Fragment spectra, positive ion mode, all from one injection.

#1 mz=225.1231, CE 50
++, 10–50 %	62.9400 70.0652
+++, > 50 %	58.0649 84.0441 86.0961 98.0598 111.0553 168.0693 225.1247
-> Not annotated. It comes off at 903 s.

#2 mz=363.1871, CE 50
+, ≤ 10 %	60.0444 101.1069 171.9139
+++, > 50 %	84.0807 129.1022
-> Ion C14H27N4O7+, likely [M+H]+ of C14H26N4O7; structure open. It comes off at 908 s.
Peak assignments: 60.0444 = C2H6NO+; 84.0807 = C5H10N+; 101.1069 = C5H13N2+; 129.1022 = C6H13N2O+

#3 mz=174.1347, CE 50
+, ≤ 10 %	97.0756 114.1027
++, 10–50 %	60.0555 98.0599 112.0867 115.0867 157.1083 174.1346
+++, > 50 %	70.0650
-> Level 3: related to the [M+H]+ ion of Arginine, N=C(N)NCCCC(N)C(=O)O, with +HN -O (-0.9840 Da). Formula C6H15N5O, [M+H]+. Probably O replaced by NH (such as acid to amide); the site is not known. The formula is firmer than the structure. It comes off at 909 s.
Peak assignments: 70.0650 = C4H8N+ loss of C2H8N4O; 97.0756 = C5H9N2+ loss of CH7N3O; 112.0867 = C5H10N3+ loss of CH6N2O; 114.1027 = C5H12N3+ loss of CH4N2O; 115.0867 = C5H11N2O+ loss of CH5N3; 157.1083 = C6H13N4O+ loss of NH3; 174.1346 = C6H16N5O+ precursor

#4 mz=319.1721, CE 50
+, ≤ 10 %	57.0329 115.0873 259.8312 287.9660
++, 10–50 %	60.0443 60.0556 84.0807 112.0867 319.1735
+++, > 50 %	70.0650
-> Ion C11H23N6O5+, likely [M+H]+ of C11H22N6O5; structure open. It comes off at 912 s.
Peak assignments: 57.0329 = C3H5O+; 60.0443 = C2H6NO+; 70.0650 = C4H8N+; 84.0807 = C5H10N+; 112.0867 = C5H10N3+; 115.0873 = C5H11N2O+; 319.1735 = C11H23N6O5+ precursor
Chance of each structure for C11H22N6O5 [M+H]+: 0.41 Arg-Ser-Gly, NC(N)=NCCCC(N)C(=O)NC(CO)C(=O)NCC(=O)O; 0.07 Ser-Arg-Gly, NC(N)=NCCCC(NC(=O)C(N)CO)C(=O)NCC(=O)O; 0.52 not listed

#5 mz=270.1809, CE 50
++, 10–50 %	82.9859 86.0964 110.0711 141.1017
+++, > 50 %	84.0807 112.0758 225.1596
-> The ion is C13H24N3O3+. It comes off at 913 s.
Peak assignments: 84.0807 = C5H10N+ loss of C8H14N2O3; 86.0964 = C5H12N+ loss of C8H12N2O3; 110.0711 = C5H8N3+ loss of C8H16O3; 112.0758 = C6H10NO+ loss of C7H14N2O2; 141.1017 = C7H13N2O+ loss of C6H11NO2; 225.1596 = C12H21N2O2+ loss of CH3NO

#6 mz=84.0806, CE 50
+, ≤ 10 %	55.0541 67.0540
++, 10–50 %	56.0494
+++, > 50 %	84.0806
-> The ion is C5H10N+. Possibly formed in the source. It comes off at 918 s.
Peak assignments: 55.0541 = C4H7+ loss of CH3N; 56.0494 = C3H6N+ loss of C2H4; 67.0540 = C5H7+ loss of NH3; 84.0806 = C5H10N+ precursor

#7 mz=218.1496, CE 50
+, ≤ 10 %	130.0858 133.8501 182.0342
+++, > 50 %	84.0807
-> The ion is C9H20N3O3+. It comes off at 922 s.
Peak assignments: 84.0807 = C5H10N+ loss of C4H10N2O3; 130.0858 = C6H12NO2+ loss of C3H8N2O

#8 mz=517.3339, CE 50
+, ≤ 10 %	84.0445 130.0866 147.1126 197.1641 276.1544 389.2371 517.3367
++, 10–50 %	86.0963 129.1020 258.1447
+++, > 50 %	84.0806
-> Ion C23H45N6O7+, likely [M+H]+ of C23H44N6O7; structure open. It comes off at 923 s.
Peak assignments: 84.0445 = C4H6NO+; 84.0806 = C5H10N+; 86.0963 = C5H12N+; 129.1020 = C6H13N2O+; 130.0866 = C6H12NO2+; 147.1126 = C6H15N2O2+; 197.1641 = C11H21N2O+; 258.1447 = C11H20N3O4+; 276.1544 = C11H22N3O5+; 517.3367 = C23H45N6O7+ precursor

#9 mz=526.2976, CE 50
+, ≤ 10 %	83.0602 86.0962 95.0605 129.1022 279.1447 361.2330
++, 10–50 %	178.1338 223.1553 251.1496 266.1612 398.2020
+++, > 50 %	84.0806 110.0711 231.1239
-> Ion C23H40N7O7+, likely [M+H]+ of C23H39N7O7; structure open. It comes off at 954 s.
Peak assignments: 83.0602 = C4H7N2+; 84.0806 = C5H10N+; 86.0962 = C5H12N+; 95.0605 = C5H7N2+; 110.0711 = C5H8N3+; 129.1022 = C6H13N2O+; 178.1338 = C10H16N3+; 223.1553 = C11H19N4O+; 231.1239 = C12H15N4O+; 266.1612 = C12H20N5O2+; 279.1447 = C13H19N4O3+; 361.2330 = C17H33N2O6+ loss of C6H7N5O; 398.2020 = C17H28N5O6+ loss of C6H12N2O
Chance of each structure for C23H39N7O7 [M+H]+: 0.09 CCC(C)C(NC(=O)C(Cc1cnc[nH]1)NC(=O)C(N)CCCCN)C(=O)NC(CCC(=O)O)C(=O)O (in silico); 0.08 CC(C)CC(NC(=O)C(Cc1cnc[nH]1)NC(=O)C(N)CCCCN)C(=O)NC(CCC(=O)O)C(=O)O (in silico); 0.83 not listed

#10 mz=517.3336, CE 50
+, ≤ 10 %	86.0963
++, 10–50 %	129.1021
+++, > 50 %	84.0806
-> The ion is C23H45N6O7+. Class: Polypeptides. It comes off at 961 s.
Peak assignments: 84.0806 = C5H10N+; 86.0963 = C5H12N+; 129.1021 = C6H13N2O+

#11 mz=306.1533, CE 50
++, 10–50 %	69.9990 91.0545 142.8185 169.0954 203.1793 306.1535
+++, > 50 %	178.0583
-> Ion C12H21N5NaO3+, likely [M+Na]+ of C12H21N5O3; structure open. Class: Carboxylic acids and derivatives. Another ion of the same compound would help confirm this. It comes off at 994 s.
Peak assignments: 91.0545 = C7H7+; 169.0954 = C6H14N2NaO2+ loss of C6H7N3O; 178.0583 = C6H9N3NaO2+ loss of C6H12N2O; 306.1535 = C12H21N5NaO3+ precursor

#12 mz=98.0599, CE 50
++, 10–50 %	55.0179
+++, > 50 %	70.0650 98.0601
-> The ion is C5H8NO+. It comes off at 1006 s.
Peak assignments: 55.0179 = C3H3O+ loss of C2H5N; 70.0650 = C4H8N+ loss of CO; 98.0601 = C5H8NO+ precursor

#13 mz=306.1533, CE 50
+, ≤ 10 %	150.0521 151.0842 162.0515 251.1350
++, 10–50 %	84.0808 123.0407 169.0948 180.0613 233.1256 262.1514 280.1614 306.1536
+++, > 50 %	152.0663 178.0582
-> Ion C12H21N5NaO3+, likely [M+Na]+ of C12H21N5O3; structure open. It comes off at 1018 s.
Peak assignments: 84.0808 = C5H10N+; 123.0407 = C5H8NaO2+ loss of C7H13N5O; 150.0521 = C6H9NNaO2+ loss of C6H12N4O; 151.0842 = C6H12N2NaO+ loss of C6H9N3O2; 169.0948 = C6H14N2NaO2+ loss of C6H7N3O; 178.0582 = C6H9N3NaO2+ loss of C6H12N2O; 233.1256 = C11H18N2NaO2+ loss of CH3N3O; 306.1536 = C12H21N5NaO3+ precursor
Chance of each structure for C12H21N5O3 [M+Na]+: 0.28 lysylhistidine, NCCCCC(N)C(=O)NC(Cc1cnc[nH]1)C(=O)O; 0.06 Histidinyl-Lysine, NCCCCC(NC(=O)C(N)Cc1c[nH]cn1)C(=O)O; 0.66 not listed

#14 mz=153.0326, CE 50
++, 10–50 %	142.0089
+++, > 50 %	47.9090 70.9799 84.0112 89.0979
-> No confident match or formula. It comes off at 1019 s.

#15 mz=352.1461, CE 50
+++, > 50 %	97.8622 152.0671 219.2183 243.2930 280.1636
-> Unassigned. It comes off at 1019 s.

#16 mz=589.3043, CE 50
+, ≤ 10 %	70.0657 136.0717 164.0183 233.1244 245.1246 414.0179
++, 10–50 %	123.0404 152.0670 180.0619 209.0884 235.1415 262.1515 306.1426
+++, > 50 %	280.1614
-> Unassigned. It comes off at 1019 s.

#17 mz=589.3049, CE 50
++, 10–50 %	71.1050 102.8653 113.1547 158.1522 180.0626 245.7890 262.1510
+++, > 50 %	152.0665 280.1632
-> Unknown. It comes off at 1025 s.

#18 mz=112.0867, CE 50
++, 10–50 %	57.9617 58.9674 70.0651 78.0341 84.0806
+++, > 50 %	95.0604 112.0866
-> Unknown. It comes off at 1069 s.

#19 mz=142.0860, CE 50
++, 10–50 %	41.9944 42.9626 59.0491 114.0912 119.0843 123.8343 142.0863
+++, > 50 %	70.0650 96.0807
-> The ion is C7H12NO2+. It comes off at 1073 s.
Peak assignments: 59.0491 = C3H7O+ loss of C4H5NO; 70.0650 = C4H8N+ loss of C3H4O2; 96.0807 = C6H10N+ loss of CH2O2; 114.0912 = C6H12NO+ loss of CO; 142.0863 = C7H12NO2+ precursor
Chance of each structure for C7H11NO2 [M+H]+: 0.17 CC1OC(=O)C2CCCN12; 0.83 not listed

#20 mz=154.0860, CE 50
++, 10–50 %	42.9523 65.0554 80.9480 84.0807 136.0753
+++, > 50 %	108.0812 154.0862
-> The ion is C8H12NO2+. It comes off at 1074 s.
Peak assignments: 84.0807 = C5H10N+ loss of C3H2O2; 108.0812 = C7H10N+ loss of CH2O2; 136.0753 = C8H10NO+ loss of H2O; 154.0862 = C8H12NO2+ precursor

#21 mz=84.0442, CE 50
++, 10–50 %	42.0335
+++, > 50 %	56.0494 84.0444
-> The ion is C4H6NO+. Possibly formed in the source. It comes off at 1099 s.
Peak assignments: 42.0335 = C2H4N+ loss of C2H2O; 56.0494 = C3H6N+ loss of CO; 84.0444 = C4H6NO+ precursor

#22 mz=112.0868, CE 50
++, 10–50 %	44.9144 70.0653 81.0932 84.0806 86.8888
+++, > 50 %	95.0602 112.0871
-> Ion C5H10N3+, likely [M+H]+ of C5H9N3; structure open. It comes off at 1104 s.
Peak assignments: 70.0653 = C4H8N+ loss of CH2N2; 95.0602 = C5H7N2+ loss of NH3; 112.0871 = C5H10N3+ precursor
Chance of each structure for C5H9N3 [M+H]+: 0.37 Histamine, NCCc1c[nH]cn1; 0.13 2,5-dihydropyrrole-1-carboximidamide, N=C(N)N1CC=CC1; 0.50 not listed

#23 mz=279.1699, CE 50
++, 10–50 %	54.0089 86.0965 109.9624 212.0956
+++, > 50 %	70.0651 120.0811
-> Ion C15H23N2O3+, likely [M+H]+ of C15H22N2O3; structure open. It comes off at 1109 s.
Peak assignments: 70.0651 = C4H8N+; 86.0965 = C5H12N+ loss of C10H11NO3; 120.0811 = C8H10N+ loss of C7H13NO3

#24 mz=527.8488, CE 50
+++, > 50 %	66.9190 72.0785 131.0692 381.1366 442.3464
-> Unknown. It comes off at 1117 s.

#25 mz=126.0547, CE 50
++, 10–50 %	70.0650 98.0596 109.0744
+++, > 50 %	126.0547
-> The ion is C6H8NO2+. It comes off at 1133 s.
Peak assignments: 70.0650 = C4H8N+ loss of C2O2; 98.0596 = C5H8NO+ loss of CO; 126.0547 = C6H8NO2+ precursor

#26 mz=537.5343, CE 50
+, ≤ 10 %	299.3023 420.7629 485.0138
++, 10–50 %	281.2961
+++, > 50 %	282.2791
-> Ion C34H69N2O2+, likely [M+H]+ of C34H68N2O2; structure open. It comes off at 1137 s.
Peak assignments: 282.2791 = C18H36NO+
Chance of each structure for C34H68N2O2 [M+H]+: 0.55 N-[2-(hexadecanoylamino)ethyl]hexadecanamide, CCCCCCCCCCCCCCCC(=O)NCCNC(=O)CCCCCCCCCCCCCCC; 0.04 2-hexyl-N-[2-(2-hexyldecanoylamino)ethyl]decanamide, CCCCCCCCC(CCCCCC)C(=O)NCCNC(=O)C(CCCCCC)CCCCCCCC; 0.41 not listed

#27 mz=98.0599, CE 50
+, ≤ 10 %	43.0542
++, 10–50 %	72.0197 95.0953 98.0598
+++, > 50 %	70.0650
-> The ion is C5H8NO+. It comes off at 1150 s.
Peak assignments: 43.0542 = C3H7+ loss of C2HNO; 70.0650 = C4H8N+ loss of CO; 98.0598 = C5H8NO+ precursor
Chance of each structure for C5H9NO2 [M+H-H2O]+: 0.14 Proline, O=C(O)C1CCCN1; 0.86 not listed

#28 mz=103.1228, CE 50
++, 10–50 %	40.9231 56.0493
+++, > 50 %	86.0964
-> Ion C5H15N2+, likely [M+H]+ of C5H14N2; structure open. It comes off at 1153 s.
Peak assignments: 56.0493 = C3H6N+ loss of C2H9N; 86.0964 = C5H12N+ loss of NH3
Chance of each structure for C5H14N2 [M+H]+: 0.34 Cadaverine, NCCCCCN; 0.06 Dimethylaminopropylamine, CN(C)CCCN; 0.05 N-Isopropylethylenediamine, CC(C)NCCN; 0.55 not listed

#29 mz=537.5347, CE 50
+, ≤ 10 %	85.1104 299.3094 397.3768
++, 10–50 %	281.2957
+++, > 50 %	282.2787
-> Ion C34H69N2O2+, likely [M+H]+ of C34H68N2O2; structure open. It comes off at 1165 s.
Peak assignments: 281.2957 = C18H37N2+; 282.2787 = C18H36NO+
Chance of each structure for C34H68N2O2 [M+H]+: 0.55 N-[2-(hexadecanoylamino)ethyl]hexadecanamide, CCCCCCCCCCCCCCCC(=O)NCCNC(=O)CCCCCCCCCCCCCCC; 0.04 2-hexyl-N-[2-(2-hexyldecanoylamino)ethyl]decanamide, CCCCCCCCC(CCCCCC)C(=O)NCCNC(=O)C(CCCCCC)CCCCCCCC; 0.41 not listed

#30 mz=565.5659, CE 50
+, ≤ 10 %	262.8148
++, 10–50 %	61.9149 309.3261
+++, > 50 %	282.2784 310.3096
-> Ion C36H73N2O2+, likely [M+H]+ of C36H72N2O2; structure open. It comes off at 1175 s.
Peak assignments: 282.2784 = C18H36NO+; 309.3261 = C20H41N2+; 310.3096 = C20H40NO+
Chance of each structure for C36H72N2O2 [M+H]+: 0.30 N-[2-(hexadecanoylamino)ethyl]octadecanamide, CCCCCCCCCCCCCCCCCC(=O)NCCNC(=O)CCCCCCCCCCCCCCC; 0.05 CCCCCCCCCCCCCCCC(=O)NCCN(CC)C(=O)CCCCCCCCCCCCCCC (in silico); 0.65 not listed

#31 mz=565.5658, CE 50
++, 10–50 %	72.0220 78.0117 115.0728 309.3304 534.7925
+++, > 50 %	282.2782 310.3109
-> Ion C36H73N2O2+, likely [M+H]+ of C36H72N2O2; structure open. It comes off at 1199 s.
Peak assignments: 282.2782 = C18H36NO+; 310.3109 = C20H40NO+
Chance of each structure for C36H72N2O2 [M+H]+: 0.30 N-[2-(hexadecanoylamino)ethyl]octadecanamide, CCCCCCCCCCCCCCCCCC(=O)NCCNC(=O)CCCCCCCCCCCCCCC; 0.05 CCCCCCCCCCCCCCCC(=O)NCCN(CC)C(=O)CCCCCCCCCCCCCCC (in silico); 0.65 not listed

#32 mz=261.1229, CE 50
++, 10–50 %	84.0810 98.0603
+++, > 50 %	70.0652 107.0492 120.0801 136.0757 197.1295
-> [M+H]+ of C14H16N2O3: cyclo(tyrosyl-prolyl), O=C1NC(Cc2ccc(O)cc2)C(=O)N2CCCC12, or an isomer much like it. It comes off at 1200 s.
Peak assignments: 70.0652 = C4H8N+ loss of C10H9NO3; 84.0810 = C5H10N+ loss of C9H7NO3; 98.0603 = C5H8NO+ loss of C9H9NO2; 107.0492 = C7H7O+ loss of C7H10N2O2; 120.0801 = C8H10N+ loss of C6H7NO3; 136.0757 = C8H10NO+ loss of C6H7NO2
Chance of each structure for C14H16N2O3 [M+H]+: 0.95 cyclo(tyrosyl-prolyl), O=C1NC(Cc2ccc(O)cc2)C(=O)N2CCCC12; 0.05 not listed

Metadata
Organism: Escherichia coli
Mass spectrometer: Thermo Orbitrap Exploris 240
Strain: clinical isolate
Material: culture supernatant
Time: 2 h
Dose: 4x MIC
Study: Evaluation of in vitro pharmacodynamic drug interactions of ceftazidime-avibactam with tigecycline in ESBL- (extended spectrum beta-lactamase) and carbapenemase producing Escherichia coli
